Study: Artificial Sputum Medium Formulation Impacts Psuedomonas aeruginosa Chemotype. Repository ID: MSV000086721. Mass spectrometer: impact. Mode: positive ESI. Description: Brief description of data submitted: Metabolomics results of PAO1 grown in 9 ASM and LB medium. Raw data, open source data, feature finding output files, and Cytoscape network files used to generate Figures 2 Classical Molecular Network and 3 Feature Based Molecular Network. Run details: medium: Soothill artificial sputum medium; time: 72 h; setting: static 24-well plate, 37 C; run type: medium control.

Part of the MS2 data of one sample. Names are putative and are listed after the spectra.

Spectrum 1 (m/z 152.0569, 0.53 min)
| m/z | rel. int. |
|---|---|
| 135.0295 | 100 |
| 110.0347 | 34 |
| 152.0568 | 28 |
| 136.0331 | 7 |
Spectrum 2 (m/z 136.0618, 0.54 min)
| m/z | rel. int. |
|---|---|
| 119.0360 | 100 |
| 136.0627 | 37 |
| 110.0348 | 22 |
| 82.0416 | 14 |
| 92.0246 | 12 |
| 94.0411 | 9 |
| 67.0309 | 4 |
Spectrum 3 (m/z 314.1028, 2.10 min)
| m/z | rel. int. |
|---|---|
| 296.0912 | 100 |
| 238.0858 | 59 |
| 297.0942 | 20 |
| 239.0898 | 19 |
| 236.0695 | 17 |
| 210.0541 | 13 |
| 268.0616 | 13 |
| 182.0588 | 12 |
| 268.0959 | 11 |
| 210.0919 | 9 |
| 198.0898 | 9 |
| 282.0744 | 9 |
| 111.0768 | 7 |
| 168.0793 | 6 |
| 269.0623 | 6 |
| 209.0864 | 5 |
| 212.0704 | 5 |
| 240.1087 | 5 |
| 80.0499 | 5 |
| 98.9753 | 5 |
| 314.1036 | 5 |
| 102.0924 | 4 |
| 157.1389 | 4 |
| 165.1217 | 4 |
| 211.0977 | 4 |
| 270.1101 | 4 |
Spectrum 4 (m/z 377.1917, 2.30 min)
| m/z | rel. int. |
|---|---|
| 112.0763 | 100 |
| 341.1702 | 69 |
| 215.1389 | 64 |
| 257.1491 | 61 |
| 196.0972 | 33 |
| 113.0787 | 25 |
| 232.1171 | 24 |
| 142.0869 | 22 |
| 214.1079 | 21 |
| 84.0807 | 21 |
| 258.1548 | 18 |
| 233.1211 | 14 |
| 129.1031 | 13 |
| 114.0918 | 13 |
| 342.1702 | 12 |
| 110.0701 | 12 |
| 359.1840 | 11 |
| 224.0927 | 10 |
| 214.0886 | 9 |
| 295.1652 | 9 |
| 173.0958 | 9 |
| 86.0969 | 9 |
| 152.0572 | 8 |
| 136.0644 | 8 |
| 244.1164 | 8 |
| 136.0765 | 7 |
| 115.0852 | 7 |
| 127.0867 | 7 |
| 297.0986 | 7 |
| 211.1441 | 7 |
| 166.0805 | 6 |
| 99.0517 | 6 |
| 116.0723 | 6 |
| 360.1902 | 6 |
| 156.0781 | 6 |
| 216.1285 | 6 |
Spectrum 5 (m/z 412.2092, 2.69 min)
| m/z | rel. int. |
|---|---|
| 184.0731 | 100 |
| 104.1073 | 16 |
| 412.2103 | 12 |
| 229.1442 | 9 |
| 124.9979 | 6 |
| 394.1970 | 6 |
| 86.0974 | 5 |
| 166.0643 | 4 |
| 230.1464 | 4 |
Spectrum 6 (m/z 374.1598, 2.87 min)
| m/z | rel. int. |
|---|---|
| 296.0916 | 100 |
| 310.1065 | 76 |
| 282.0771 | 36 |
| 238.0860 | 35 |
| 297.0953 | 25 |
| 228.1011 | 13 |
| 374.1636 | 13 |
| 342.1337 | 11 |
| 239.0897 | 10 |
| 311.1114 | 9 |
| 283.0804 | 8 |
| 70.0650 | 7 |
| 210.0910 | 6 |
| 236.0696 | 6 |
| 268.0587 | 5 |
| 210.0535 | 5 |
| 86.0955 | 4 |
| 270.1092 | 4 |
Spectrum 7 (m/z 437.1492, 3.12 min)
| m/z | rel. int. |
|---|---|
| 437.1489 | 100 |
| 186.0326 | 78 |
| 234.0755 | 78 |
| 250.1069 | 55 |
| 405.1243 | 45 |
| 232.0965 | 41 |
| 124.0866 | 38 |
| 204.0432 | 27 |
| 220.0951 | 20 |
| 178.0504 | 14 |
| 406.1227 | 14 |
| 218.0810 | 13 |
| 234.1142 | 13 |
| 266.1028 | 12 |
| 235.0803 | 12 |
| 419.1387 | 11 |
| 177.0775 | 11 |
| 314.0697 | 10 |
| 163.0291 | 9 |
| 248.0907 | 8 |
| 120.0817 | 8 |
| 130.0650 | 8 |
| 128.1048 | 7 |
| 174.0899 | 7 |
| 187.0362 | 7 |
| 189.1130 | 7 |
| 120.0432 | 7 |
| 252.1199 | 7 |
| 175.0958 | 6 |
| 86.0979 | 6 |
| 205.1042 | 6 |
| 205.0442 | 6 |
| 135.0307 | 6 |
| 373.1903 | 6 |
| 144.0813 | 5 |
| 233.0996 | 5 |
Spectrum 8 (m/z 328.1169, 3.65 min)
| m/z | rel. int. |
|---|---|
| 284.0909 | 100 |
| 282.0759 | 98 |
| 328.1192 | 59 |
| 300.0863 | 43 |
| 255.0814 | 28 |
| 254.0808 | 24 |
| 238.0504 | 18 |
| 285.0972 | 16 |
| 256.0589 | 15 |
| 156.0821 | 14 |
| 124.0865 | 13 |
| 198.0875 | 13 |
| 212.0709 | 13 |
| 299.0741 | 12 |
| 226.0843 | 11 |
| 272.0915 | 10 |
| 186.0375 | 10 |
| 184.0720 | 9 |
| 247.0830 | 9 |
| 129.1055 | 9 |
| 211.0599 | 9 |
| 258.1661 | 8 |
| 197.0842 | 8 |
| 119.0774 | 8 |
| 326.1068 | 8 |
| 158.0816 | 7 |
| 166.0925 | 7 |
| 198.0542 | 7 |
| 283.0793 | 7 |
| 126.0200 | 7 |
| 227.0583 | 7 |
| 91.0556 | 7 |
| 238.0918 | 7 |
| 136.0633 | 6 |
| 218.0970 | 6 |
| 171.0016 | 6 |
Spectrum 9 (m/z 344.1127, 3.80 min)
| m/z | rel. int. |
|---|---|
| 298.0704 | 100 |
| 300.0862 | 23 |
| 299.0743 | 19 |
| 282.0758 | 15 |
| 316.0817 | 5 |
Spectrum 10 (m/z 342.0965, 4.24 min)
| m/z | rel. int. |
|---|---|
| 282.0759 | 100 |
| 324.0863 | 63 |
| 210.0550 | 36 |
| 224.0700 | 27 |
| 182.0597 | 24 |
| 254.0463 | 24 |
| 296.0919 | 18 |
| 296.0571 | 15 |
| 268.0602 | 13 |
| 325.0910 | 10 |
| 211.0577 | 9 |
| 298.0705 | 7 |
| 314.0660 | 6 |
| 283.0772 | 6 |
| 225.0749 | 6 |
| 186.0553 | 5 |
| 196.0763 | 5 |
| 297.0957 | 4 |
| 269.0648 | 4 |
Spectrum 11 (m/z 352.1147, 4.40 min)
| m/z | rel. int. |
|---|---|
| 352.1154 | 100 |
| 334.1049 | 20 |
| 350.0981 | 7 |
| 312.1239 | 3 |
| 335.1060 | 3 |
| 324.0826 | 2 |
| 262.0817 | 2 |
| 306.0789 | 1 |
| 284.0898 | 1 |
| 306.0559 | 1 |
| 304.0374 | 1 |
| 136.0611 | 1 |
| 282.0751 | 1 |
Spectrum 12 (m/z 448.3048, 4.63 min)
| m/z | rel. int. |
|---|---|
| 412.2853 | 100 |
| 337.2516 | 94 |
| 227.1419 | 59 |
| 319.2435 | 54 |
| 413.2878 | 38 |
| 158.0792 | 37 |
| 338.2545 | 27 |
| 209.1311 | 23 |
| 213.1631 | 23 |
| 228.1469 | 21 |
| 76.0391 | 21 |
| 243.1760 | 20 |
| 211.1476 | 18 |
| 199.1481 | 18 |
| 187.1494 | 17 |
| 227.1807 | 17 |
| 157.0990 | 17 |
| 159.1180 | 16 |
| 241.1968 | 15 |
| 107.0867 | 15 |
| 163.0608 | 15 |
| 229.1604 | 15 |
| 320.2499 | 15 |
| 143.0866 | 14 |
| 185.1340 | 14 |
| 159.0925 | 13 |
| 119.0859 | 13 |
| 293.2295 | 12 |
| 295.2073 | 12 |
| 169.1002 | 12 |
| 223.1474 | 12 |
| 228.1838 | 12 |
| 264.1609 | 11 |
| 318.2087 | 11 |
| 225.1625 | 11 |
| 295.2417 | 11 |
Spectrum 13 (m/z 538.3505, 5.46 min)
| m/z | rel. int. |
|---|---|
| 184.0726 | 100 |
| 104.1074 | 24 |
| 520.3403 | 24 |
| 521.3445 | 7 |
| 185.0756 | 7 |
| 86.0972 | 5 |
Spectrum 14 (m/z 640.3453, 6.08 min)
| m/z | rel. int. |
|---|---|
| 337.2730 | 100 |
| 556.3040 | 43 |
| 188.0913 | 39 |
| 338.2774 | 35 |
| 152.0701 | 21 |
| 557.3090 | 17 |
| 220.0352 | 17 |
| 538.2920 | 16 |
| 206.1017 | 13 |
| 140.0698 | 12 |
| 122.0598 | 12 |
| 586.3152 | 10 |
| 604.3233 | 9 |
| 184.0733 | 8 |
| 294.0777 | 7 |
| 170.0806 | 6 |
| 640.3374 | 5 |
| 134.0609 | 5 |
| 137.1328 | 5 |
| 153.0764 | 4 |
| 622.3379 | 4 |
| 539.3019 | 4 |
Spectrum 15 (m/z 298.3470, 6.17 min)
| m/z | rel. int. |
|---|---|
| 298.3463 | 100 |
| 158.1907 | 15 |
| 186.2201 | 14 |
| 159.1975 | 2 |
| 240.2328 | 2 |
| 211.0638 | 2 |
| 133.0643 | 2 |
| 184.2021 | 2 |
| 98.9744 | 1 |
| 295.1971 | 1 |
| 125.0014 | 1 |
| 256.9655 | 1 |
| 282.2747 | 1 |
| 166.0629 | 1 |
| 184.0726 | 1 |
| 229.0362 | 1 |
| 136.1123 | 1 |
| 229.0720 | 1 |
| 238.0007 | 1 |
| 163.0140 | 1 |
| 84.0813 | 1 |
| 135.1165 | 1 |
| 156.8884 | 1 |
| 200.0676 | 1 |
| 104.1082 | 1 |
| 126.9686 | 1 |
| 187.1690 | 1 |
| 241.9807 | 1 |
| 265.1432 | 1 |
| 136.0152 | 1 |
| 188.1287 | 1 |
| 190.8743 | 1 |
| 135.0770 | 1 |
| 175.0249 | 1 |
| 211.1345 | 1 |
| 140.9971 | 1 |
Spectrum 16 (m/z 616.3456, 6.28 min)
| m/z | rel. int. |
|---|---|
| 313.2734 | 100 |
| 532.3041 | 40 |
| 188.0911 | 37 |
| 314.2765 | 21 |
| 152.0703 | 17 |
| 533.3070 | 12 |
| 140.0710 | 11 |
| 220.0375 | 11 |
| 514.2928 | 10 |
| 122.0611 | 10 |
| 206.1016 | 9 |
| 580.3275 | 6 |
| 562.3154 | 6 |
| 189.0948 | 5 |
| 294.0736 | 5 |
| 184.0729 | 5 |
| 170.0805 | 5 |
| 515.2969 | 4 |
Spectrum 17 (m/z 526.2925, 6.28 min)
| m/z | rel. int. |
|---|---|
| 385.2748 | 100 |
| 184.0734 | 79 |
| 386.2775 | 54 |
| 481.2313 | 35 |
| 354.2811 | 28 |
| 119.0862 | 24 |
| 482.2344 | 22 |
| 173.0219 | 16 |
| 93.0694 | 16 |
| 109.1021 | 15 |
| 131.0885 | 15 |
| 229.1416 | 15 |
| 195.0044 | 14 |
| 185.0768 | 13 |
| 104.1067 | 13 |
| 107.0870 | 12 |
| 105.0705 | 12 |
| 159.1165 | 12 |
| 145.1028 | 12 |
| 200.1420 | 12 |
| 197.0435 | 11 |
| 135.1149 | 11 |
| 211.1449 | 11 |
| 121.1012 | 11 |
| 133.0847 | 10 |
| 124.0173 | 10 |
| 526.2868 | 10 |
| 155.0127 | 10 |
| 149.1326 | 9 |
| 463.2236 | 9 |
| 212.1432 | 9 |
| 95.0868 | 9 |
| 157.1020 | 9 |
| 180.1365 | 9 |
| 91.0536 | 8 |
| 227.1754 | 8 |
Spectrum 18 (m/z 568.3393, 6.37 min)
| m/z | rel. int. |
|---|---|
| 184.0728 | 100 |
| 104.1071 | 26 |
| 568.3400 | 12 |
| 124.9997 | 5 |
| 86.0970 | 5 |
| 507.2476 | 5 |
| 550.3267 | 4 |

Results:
1 (152.0569): The ion is C5H6N5O+. Likely class: Imidazopyrimidines.
Assigned peaks: 152.0568 = C5H6N5O+ precursor; 135.0295 = C5H3N4O+ (loss of NH3); 110.0347 = C4H4N3O+ (loss of CH2N2)
2 (136.0618): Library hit: Adenine; C5H5N5; [M+H]+; Nc1ncnc2[nH]cnc12.
Assigned peaks: 136.0627 = C5H6N5+ precursor; 119.0360 = C5H3N4+ (loss of NH3); 92.0246 = C4H2N3+ (loss of CH4N2)
3 (314.1028): C17H16NO5+; most likely C17H15NO5 as [M+H]+. No structure assigned.
Assigned peaks: 314.1036 = C17H16NO5+ precursor; 296.0912 = C17H14NO4+ (loss of H2O); 282.0744 = C16H12NO4+ (loss of CH4O); 268.0959 = C16H14NO3+ (loss of CH2O2); 268.0616 = C15H10NO4+ (loss of C2H6O); 238.0858 = C15H12NO2+ (loss of C2H4O3); 236.0695 = C15H10NO2+ (loss of C2H6O3); 212.0704 = C13H10NO2+; 210.0919 = C14H12NO+; 210.0541 = C13H8NO2+; 198.0898 = C13H12NO+; 182.0588 = C12H8NO+; 80.0499 = C5H6N+
4 (377.1917): C16H29N2O8+; most likely C16H28N2O8 as [M+H]+. No structure assigned. Likely class: Carboxylic acids and derivatives. (p = 0.93).
Ranked candidates for C16H28N2O8 [M+H]+: 0.12 CC(C)C(NC(=O)C1CCCN1CC1(O)OC(CO)C(O)C1O)C(=O)O (in silico); 0.07 CC(C)C(NC(=O)C1CCCN1CC(=O)C(O)C(O)C(O)CO)C(=O)O (in silico); 0.81 something else
Assigned peaks: 341.1702 = C16H25N2O6+ (loss of 2 H2O); 295.1652 = C15H23N2O4+ (loss of CH6O4); 257.1491 = C12H21N2O4+; 244.1164 = C11H18NO5+; 232.1171 = C10H18NO5+; 215.1389 = C10H19N2O3+; 214.1079 = C10H16NO4+; 211.1441 = C11H19N2O2+; 196.0972 = C10H14NO3+; 173.0958 = C12H13O+; 142.0869 = C7H12NO2+; 136.0765 = C8H10NO+; 129.1031 = C6H13N2O+; 127.0867 = C6H11N2O+; 114.0918 = C6H12NO+; 112.0763 = C6H10NO+; 86.0969 = C5H12N+; 84.0807 = C5H10N+
5 (412.2092): C17H35NO8P+; most likely C17H34NO8P as [M+H]+. No structure assigned. Likely class: Glycerophospholipids.
Assigned peaks: 412.2103 = C17H35NO8P+ precursor; 394.1970 = C17H33NO7P+ (loss of H2O); 229.1442 = C12H21O4+; 166.0643 = C12H8N+; 104.1073 = C5H14NO+
6 (374.1598): C20H24NO6+; most likely C20H23NO6 as [M+H]+. No structure assigned. (p = 0.91).
Assigned peaks: 374.1636 = C20H24NO6+ precursor; 342.1337 = C19H20NO5+ (loss of CH4O); 310.1065 = C18H16NO4+ (loss of C2H8O2); 296.0916 = C17H14NO4+ (loss of C3H10O2); 238.0860 = C15H12NO2+; 228.1011 = C14H14NO2+; 210.0910 = C14H12NO+; 210.0535 = C13H8NO2+; 86.0955 = C5H12N+; 70.0650 = C4H8N+
7 (437.1492): C19H25N4O6S+; most likely C19H24N4O6S as [M+H]+. No structure assigned. (p = 0.95).
Assigned peaks: 437.1489 = C19H25N4O6S+ precursor; 419.1387 = C19H23N4O5S+ (loss of H2O); 405.1243 = C18H21N4O5S+ (loss of CH4O); 314.0697 = C13H16NO6S+; 266.1028 = C13H16NO5+; 252.1199 = C8H18N3O6+; 250.1069 = C13H16NO4+; 248.0907 = C13H14NO4+; 234.0755 = C12H12NO4+; 232.0965 = C13H14NO3+; 218.0810 = C12H12NO3+; 205.1042 = C13H17S+; 178.0504 = C9H8NO3+; 177.0775 = C8H9N4O+; 175.0958 = C8H15O4+; 144.0813 = C10H10N+; 135.0307 = C5H3N4O+; 130.0650 = C9H8N+; 124.0866 = C6H10N3+; 120.0817 = C8H10N+
8 (328.1169): The ion is C18H18NO5+. (p = 0.94).
Assigned peaks: 328.1192 = C18H18NO5+ precursor; 300.0863 = C16H14NO5+ (loss of C2H4); 284.0909 = C16H14NO4+ (loss of C2H4O); 282.0759 = C16H12NO4+ (loss of C2H6O); 272.0915 = C15H14NO4+ (loss of C3H4O); 256.0589 = C14H10NO4+ (loss of C4H8O); 254.0808 = C15H12NO3+ (loss of C3H6O2); 238.0504 = C14H8NO3+ (loss of C4H10O2); 226.0843 = C11H14O5+•; 218.0970 = C16H12N+; 212.0709 = C13H10NO2+; 211.0599 = C10H11O5+; 198.0875 = C10H14O4+•; 198.0542 = C12H8NO2+; 158.0816 = C7H12NO3+
9 (344.1127): The ion is C18H18NO6+. (p = 0.92).
Assigned peaks: 316.0817 = C16H14NO6+ (loss of C2H4); 300.0862 = C16H14NO5+ (loss of C2H4O); 298.0704 = C16H12NO5+ (loss of C2H6O); 282.0758 = C16H12NO4+ (loss of C2H6O2)
10 (342.0965): C18H16NO6+; most likely C18H15NO6 as [M+H]+. No structure assigned.
Assigned peaks: 324.0863 = C18H14NO5+ (loss of H2O); 314.0660 = C16H12NO6+ (loss of C2H4); 298.0705 = C16H12NO5+ (loss of C2H4O); 296.0919 = C17H14NO4+ (loss of CH2O2); 282.0759 = C16H12NO4+ (loss of C2H4O2); 268.0602 = C15H10NO4+ (loss of C3H6O2); 224.0700 = C14H10NO2+; 210.0550 = C13H8NO2+; 196.0763 = C13H10NO+; 186.0553 = C11H8NO2+; 182.0597 = C12H8NO+
11 (352.1147): The ion is C18H19NNaO5+. (p = 0.96).
Assigned peaks: 352.1154 = C18H19NNaO5+ precursor; 334.1049 = C18H17NNaO4+ (loss of H2O); 324.0826 = C16H15NNaO5+ (loss of C2H4); 312.1239 = C18H18NO4+ (loss of HNaO); 136.0611 = C4H10NO4+
12 (448.3048): The ion is C26H42NO5+. Likely class: Steroids and steroid derivatives.
Assigned peaks: 412.2853 = C26H38NO3+ (loss of 2 H2O); 337.2516 = C24H33O+; 320.2499 = C24H32+•; 319.2435 = C24H31+; 295.2417 = C22H31+; 264.1609 = C15H22NO3+; 227.1807 = C17H23+; 227.1419 = C16H19O+; 225.1625 = C17H21+; 223.1474 = C17H19+; 213.1631 = C16H21+; 211.1476 = C16H19+; 209.1311 = C16H17+; 199.1481 = C15H19+; 169.1002 = C13H13+; 163.0608 = C6H11O5+; 119.0859 = C9H11+; 76.0391 = C2H6NO2+
13 (538.3505): C26H53NO8P+; most likely C26H52NO8P as [M+H]+. No structure assigned. Likely class: Glycerophospholipids.
Assigned peaks: 520.3403 = C26H51NO7P+ (loss of H2O); 104.1074 = C5H14NO+; 86.0972 = C5H12N+
14 (640.3453): C29H55NO12P+; most likely C29H54NO12P as [M+H]+. No structure assigned. Likely class: Glycerophospholipids.
Ranked candidates for C29H54NO12P [M+H]+: 0.44 CCCCCC=CCC=CCCCCCCCC(=O)OCC(O)COP(=O)(O)OCCNCC1(O)OCC(O)C(O)C1O; 0.27 CCCCCC=CCC=CCCCCCCCC(=O)OC(CO)COP(=O)(O)OCCNCC1(O)OCC(O)C(O)C1O; 0.06 Hexosyl LPE 18:2, CCCCCC=CCC=CCCCCCCCC(=O)OC(CO)COP(=O)(O)OCCNC1OC(CO)C(O)C(O)C1O; 0.23 something else
Assigned peaks: 640.3374 = C29H55NO12P+ precursor; 622.3379 = C29H53NO11P+ (loss of H2O); 604.3233 = C29H51NO10P+ (loss of 2 H2O); 586.3152 = C29H49NO9P+ (loss of 3 H2O); 556.3040 = C28H47NO8P+ (loss of CH8O4); 538.2920 = C28H45NO7P+; 337.2730 = C21H37O3+; 294.0777 = C17H12NO4+; 220.0352 = C7H11NO5P+; 206.1017 = C8H16NO5+; 188.0913 = C8H14NO4+; 170.0806 = C8H12NO3+; 152.0701 = C8H10NO2+; 140.0698 = C7H10NO2+; 137.1328 = C10H17+; 134.0609 = C8H8NO+; 122.0598 = C7H8NO+
15 (298.3470): The ion is C20H44N+. (p = 0.93).
Assigned peaks: 298.3463 = C20H44N+ precursor; 186.2201 = C12H28N+; 158.1907 = C10H24N+
16 (616.3456): C27H55NO12P+; most likely C27H54NO12P as [M+H]+. No structure assigned. Likely class: Glycerophospholipids. (p = 0.91).
Ranked candidates for C27H54NO12P [M+H]+: 0.41 CCCCCCCCCCCCCCCC(=O)OCC(O)COP(=O)(O)OCCNCC1(O)OCC(O)C(O)C1O; 0.13 CCCCCCCCCCCCCCCC(=O)OC(CO)COP(=O)(O)OCCNCC1(O)OCC(O)C(O)C1O; 0.46 something else
Assigned peaks: 580.3275 = C27H51NO10P+ (loss of 2 H2O); 562.3154 = C27H49NO9P+ (loss of 3 H2O); 532.3041 = C26H47NO8P+ (loss of CH8O4); 514.2928 = C26H45NO7P+; 313.2734 = C19H37O3+; 294.0736 = C10H17NO7P+; 220.0375 = C7H11NO5P+; 206.1016 = C8H16NO5+; 188.0911 = C8H14NO4+; 170.0805 = C8H12NO3+; 152.0703 = C8H10NO2+; 140.0710 = C7H10NO2+
17 (526.2925): The ion is C27H45NO7P+. Likely class: Glycerophospholipids.
Assigned peaks: 526.2868 = C27H45NO7P+ precursor; 481.2313 = C25H38O7P+ (loss of C2H7N); 463.2236 = C25H36O6P+ (loss of C2H9NO); 385.2748 = C25H37O3+; 354.2811 = C24H36NO+; 212.1432 = C15H18N+; 211.1449 = C9H24O3P+; 200.1420 = C14H18N+; 195.0044 = C5H8O6P+; 173.0219 = C3H10O6P+; 159.1165 = C12H15+; 157.1020 = C12H13+; 149.1326 = C11H17+; 121.1012 = C9H13+; 119.0862 = C9H11+; 109.1021 = C8H13+; 105.0705 = C8H9+; 104.1067 = C5H14NO+; 93.0694 = C7H9+; 91.0536 = C7H7+
18 (568.3393): LPC 22:6, C30H50NO7P, [M+H]+; lysophosphatidylcholine by its class-specific fragments.
Assigned peaks: 568.3400 = C30H51NO7P+ precursor; 550.3267 = C30H49NO6P+ (loss of H2O); 124.9997 = C2H6O4P+; 104.1071 = C5H14NO+; 86.0970 = C5H12N+
